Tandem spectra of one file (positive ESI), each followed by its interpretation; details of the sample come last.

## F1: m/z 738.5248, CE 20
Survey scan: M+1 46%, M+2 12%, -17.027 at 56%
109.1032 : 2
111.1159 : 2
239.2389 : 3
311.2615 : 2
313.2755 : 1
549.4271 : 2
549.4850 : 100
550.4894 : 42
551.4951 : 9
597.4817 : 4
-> PG 32:1, C38H73O10P, [M+NH4]+; phosphatidylglycerol (or its isomer BMP) by its class-specific fragments. Observed at 3.9 min.
Peaks:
- 549.4850 C35H65O4+

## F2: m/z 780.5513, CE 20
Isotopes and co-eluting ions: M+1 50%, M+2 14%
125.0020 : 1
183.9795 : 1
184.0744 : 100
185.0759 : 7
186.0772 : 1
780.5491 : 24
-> Lipid: PC 36:5 (C44H78NO8P, [M+H]+). Observed at 3.9 min.

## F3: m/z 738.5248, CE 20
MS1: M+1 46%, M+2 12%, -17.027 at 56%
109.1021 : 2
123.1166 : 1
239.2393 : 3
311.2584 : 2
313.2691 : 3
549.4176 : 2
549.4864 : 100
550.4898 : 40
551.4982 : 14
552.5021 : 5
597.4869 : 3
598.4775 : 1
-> Level 3: PG 32:1 | C38H73O10P | [M+NH4]+. Observed at 3.9 min.
Peaks:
- 549.4864 C35H65O4+

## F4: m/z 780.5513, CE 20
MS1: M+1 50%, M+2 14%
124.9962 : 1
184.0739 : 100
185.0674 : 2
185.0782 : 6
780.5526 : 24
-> Likely formula C44H78NO8P ([M+H]+, ion C44H79NO8P+). Class: Glycerophospholipids. Confidence 0.99. Observed at 3.9 min.
Peaks:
- 184.0739 C5H15NO4P+
- 780.5526 precursor

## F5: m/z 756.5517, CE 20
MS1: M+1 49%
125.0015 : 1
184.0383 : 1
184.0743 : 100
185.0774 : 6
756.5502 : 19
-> Likely formula C42H78NO8P ([M+H]+, ion C42H79NO8P+). Class: Glycerophospholipids. Confidence 0.98. Observed at 3.9 min.

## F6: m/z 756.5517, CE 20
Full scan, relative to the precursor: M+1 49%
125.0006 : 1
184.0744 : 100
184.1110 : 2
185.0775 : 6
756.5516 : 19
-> Likely formula C42H78NO8P ([M+H]+, ion C42H79NO8P+). Class: Glycerophospholipids. Confidence 0.98. Observed at 3.9 min.

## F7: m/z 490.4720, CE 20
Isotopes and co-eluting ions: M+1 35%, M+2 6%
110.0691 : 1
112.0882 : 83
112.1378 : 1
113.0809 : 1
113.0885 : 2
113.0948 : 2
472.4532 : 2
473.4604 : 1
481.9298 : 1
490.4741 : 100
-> Not annotated. Observed at 4.0 min.

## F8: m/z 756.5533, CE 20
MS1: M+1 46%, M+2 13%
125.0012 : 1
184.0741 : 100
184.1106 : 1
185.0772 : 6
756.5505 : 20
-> Likely formula C42H78NO8P ([M+H]+, ion C42H79NO8P+). Class: Glycerophospholipids. Confidence 0.98. Observed at 4.0 min.
Peaks:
- 184.0741 C5H15NO4P+
- 756.5505 precursor

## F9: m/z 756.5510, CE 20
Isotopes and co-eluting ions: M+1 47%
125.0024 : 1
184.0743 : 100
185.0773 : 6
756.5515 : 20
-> Likely formula C42H78NO8P ([M+H]+, ion C42H79NO8P+). Class: Glycerophospholipids. Confidence 0.98. Observed at 4.0 min.

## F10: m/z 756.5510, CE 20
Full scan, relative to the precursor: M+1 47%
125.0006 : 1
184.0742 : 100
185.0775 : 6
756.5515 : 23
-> Likely formula C42H78NO8P ([M+H]+, ion C42H79NO8P+). Class: Glycerophospholipids. Confidence 0.98. Observed at 4.0 min.
Peaks:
- 184.0742 C5H15NO4P+
- 756.5515 precursor

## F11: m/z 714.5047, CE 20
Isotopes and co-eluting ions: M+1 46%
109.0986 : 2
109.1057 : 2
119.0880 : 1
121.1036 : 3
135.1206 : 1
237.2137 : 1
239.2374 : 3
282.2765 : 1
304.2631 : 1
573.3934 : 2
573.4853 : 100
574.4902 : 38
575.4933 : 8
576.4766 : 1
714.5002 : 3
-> [M+H]+ of PE 34:3, C39H72NO8P (rule-based lipid annotation). Observed at 4.0 min.
Peaks:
- 573.4853 C37H65O4+
- 714.5002 precursor

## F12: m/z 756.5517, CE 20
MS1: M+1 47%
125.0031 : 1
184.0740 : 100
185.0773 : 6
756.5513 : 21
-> Likely formula C42H78NO8P ([M+H]+, ion C42H79NO8P+). Class: Glycerophospholipids. Confidence 0.98. Observed at 4.0 min.
Peaks:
- 184.0740 C5H15NO4P+
- 756.5513 precursor

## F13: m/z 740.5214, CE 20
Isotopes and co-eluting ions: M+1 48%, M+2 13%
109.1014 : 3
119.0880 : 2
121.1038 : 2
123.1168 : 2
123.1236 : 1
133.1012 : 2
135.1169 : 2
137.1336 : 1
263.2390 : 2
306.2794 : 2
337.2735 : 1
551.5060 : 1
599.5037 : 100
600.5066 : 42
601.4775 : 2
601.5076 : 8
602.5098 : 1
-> PE 36:4, C41H74NO8P, [M+H]+; phosphatidylethanolamine by its class-specific fragments. Observed at 4.1 min.
Peaks:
- 599.5037 C39H67O4+

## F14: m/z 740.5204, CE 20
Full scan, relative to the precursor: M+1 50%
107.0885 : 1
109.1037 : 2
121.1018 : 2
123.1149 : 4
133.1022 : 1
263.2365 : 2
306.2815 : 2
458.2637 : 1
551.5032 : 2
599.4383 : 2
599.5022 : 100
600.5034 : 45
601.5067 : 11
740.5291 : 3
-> PE 36:4, C41H74NO8P, [M+H]+; phosphatidylethanolamine by its class-specific fragments. Sum composition; the individual chains are not resolved. Observed at 4.1 min.
Peaks:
- 599.5022 C39H67O4+
- 740.5291 precursor

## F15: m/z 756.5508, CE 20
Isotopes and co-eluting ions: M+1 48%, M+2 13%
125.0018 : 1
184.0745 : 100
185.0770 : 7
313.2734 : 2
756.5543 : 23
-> Likely formula C42H78NO8P ([M+H]+, ion C42H79NO8P+). Class: Glycerophospholipids. Confidence 0.98. Observed at 4.1 min.

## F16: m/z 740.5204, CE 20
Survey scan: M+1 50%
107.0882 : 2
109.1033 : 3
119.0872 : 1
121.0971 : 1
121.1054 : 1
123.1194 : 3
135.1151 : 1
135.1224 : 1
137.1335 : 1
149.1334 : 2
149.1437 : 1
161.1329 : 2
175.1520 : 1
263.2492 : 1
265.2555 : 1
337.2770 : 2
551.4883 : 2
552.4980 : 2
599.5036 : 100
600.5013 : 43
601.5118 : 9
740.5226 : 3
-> Lipid: PE 36:4 (C41H74NO8P, [M+H]+). Observed at 4.1 min.
Peaks:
- 599.5036 C39H67O4+
- 600.5013 C38H66NO4+
- 740.5226 precursor

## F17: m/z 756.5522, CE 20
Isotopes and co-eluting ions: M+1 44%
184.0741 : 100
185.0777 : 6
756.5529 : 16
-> Likely formula C42H78NO8P ([M+H]+, ion C42H79NO8P+). Class: Glycerophospholipids. Confidence 0.98. Observed at 4.1 min.
Peaks:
- 184.0741 C5H15NO4P+
- 756.5529 precursor

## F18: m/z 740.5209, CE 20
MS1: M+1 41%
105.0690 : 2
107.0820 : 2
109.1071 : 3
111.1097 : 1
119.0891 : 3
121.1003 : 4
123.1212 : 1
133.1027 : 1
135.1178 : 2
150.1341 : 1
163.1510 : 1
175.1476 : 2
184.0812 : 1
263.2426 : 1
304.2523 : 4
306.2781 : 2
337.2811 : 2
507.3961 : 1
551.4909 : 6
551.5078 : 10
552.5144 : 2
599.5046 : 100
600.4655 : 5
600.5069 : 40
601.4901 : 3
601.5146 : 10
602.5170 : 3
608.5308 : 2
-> Fragments are those of a phosphatidylethanolamine. Mass fits PE 36:4, C41H74NO8P, as [M+H]+. Only the total of carbons and double bonds is known. Observed at 4.1 min.
Peaks:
- 121.1003 C9H13+
- 599.5046 C39H67O4+
- 600.4655 C37H62NO5+

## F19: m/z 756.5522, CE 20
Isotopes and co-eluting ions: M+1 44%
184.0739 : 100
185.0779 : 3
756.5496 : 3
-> Likely formula C42H78NO8P ([M+H]+, ion C42H79NO8P+). Class: Glycerophospholipids. Confidence 0.98. Observed at 4.1 min.
Peaks:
- 184.0739 C5H15NO4P+
- 756.5496 precursor

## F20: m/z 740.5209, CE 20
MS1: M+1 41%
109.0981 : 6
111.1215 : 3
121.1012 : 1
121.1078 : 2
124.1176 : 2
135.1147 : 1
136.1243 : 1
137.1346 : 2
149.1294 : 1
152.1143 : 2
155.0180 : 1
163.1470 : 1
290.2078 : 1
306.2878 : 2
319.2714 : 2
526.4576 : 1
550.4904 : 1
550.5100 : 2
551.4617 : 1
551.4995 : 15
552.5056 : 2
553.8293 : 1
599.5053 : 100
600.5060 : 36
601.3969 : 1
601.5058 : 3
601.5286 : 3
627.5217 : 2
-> Lipid: PE 36:4 (C41H74NO8P, [M+H]+). Observed at 4.1 min.
Peaks:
- 599.5053 C39H67O4+

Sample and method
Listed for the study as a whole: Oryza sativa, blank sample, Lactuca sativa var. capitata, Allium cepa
Instrument: Waters Xevo G2 Q-Tof
Sample: growth med: soil (promix and vermiculite); tissue: leaf, stem; organism: Basella alba
Project: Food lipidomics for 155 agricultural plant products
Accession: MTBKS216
